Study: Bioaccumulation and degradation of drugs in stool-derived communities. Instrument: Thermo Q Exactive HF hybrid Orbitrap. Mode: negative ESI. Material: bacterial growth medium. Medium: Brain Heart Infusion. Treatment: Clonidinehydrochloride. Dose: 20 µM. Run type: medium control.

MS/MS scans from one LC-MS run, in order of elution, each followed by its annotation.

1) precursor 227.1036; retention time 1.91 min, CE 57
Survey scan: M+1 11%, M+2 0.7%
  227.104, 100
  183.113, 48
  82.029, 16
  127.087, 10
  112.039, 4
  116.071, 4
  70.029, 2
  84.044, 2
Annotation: Ion formula C10H15N2O4-; adduct and structure open. Likely class: Carboxylic acids and derivatives.
Peaks: 70.029 = C3H4NO-; 82.029 = C4H4NO-; 84.044 = C4H6NO-; 112.039 = C5H6NO2-; 116.071 = C5H10NO2-; 127.087 = C6H11N2O-; 183.113 = C9H15N2O2-; 227.104 = precursor

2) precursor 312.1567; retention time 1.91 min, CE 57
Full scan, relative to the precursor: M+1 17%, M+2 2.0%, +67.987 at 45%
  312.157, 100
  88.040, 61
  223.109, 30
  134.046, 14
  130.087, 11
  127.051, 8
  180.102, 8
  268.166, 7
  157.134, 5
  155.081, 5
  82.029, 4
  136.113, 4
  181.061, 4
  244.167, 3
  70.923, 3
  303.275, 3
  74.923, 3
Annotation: Ion formula C14H22N3O5-; adduct and structure open.
Peaks: 82.029 = C4H4NO-; 88.040 = C3H6NO2-; 127.051 = C5H7N2O2-; 130.087 = C6H12NO2-; 134.046 = C4H8NO4-; 136.113 = C9H14N-; 155.081 = C7H11N2O2-; 157.134 = C8H17N2O-; 180.102 = C10H14NO2-; 181.061 = C8H9N2O3-; 223.109 = C11H15N2O3-; 268.166 = C13H22N3O3-; 312.157 = precursor

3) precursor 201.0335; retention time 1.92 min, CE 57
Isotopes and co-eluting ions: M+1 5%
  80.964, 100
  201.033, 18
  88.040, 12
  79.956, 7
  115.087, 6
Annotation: Likely formula C7H10N2O3S ([M-H]-, ion C7H9N2O3S-).
Peaks: 80.964 = HO3S-; 88.040 = C3H6NO2-; 201.033 = precursor
Ranked candidates for C7H10N2O3S [M-H]-: (4-aminoanilino)methanesulfonic acid, Nc1ccc(NCS(=O)(=O)O)cc1, p=14%; (2,5-diaminophenyl)methanesulfonic acid, Nc1ccc(N)c(CS(=O)(=O)O)c1, p=7%; not listed, p=79%

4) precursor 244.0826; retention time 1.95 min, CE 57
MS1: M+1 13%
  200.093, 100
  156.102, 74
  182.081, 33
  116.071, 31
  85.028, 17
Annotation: Likely formula C10H15NO6 ([M-H]-, ion C10H14NO6-). Likely class: Carboxylic acids and derivatives.
Peaks: 85.028 = C4H5O2-; 116.071 = C5H10NO2-; 156.102 = C8H14NO2-; 182.081 = C9H12NO3-; 200.093 = C9H14NO4-

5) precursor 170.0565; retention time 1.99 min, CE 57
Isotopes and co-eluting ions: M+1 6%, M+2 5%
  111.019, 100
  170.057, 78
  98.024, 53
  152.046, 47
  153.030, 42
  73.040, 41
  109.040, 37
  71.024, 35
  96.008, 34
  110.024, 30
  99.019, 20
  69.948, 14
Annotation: Ion formula C6H8N3O3-; adduct and structure open. Likely class: Carboxylic acids and derivatives.
Peaks: 71.024 = C2H3N2O-; 73.040 = C2H5N2O-; 96.008 = C4H2NO2-; 98.024 = C4H4NO2-; 99.019 = C3H3N2O2-; 109.040 = C5H5N2O-; 110.024 = C5H4NO2-; 111.019 = C4H3N2O2-; 152.046 = C6H6N3O2-; 153.030 = C6H5N2O3-; 170.057 = precursor

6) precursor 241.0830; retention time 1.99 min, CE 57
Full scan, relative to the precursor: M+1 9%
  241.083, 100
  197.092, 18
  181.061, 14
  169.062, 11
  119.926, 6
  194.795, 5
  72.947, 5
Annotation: Ion formula C10H13N2O5-; adduct and structure open.
Peaks: 169.062 = C7H9N2O3-; 181.061 = C8H9N2O3-; 197.092 = C9H13N2O3-; 241.083 = precursor

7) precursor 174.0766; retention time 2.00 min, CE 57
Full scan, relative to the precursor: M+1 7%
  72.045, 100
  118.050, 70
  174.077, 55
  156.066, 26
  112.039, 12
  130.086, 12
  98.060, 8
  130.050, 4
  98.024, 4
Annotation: Ion formula C7H12NO4-; adduct and structure open. Likely class: Carboxylic acids and derivatives.
Peaks: 72.045 = C3H6NO-; 98.024 = C4H4NO2-; 98.060 = C5H8NO-; 112.039 = C5H6NO2-; 118.050 = C4H8NO3-; 130.050 = C5H8NO3-; 130.086 = C6H12NO2-; 156.066 = C7H10NO3-; 174.077 = precursor

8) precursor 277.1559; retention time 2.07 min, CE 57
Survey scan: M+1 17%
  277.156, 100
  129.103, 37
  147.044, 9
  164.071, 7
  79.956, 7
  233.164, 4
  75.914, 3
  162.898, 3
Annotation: Ion formula C15H21N2O3-; adduct and structure open. Likely class: Carboxylic acids and derivatives.
Peaks: 129.103 = C6H13N2O-; 147.044 = C9H7O2-; 164.071 = C9H10NO2-; 233.164 = C14H21N2O-; 277.156 = precursor
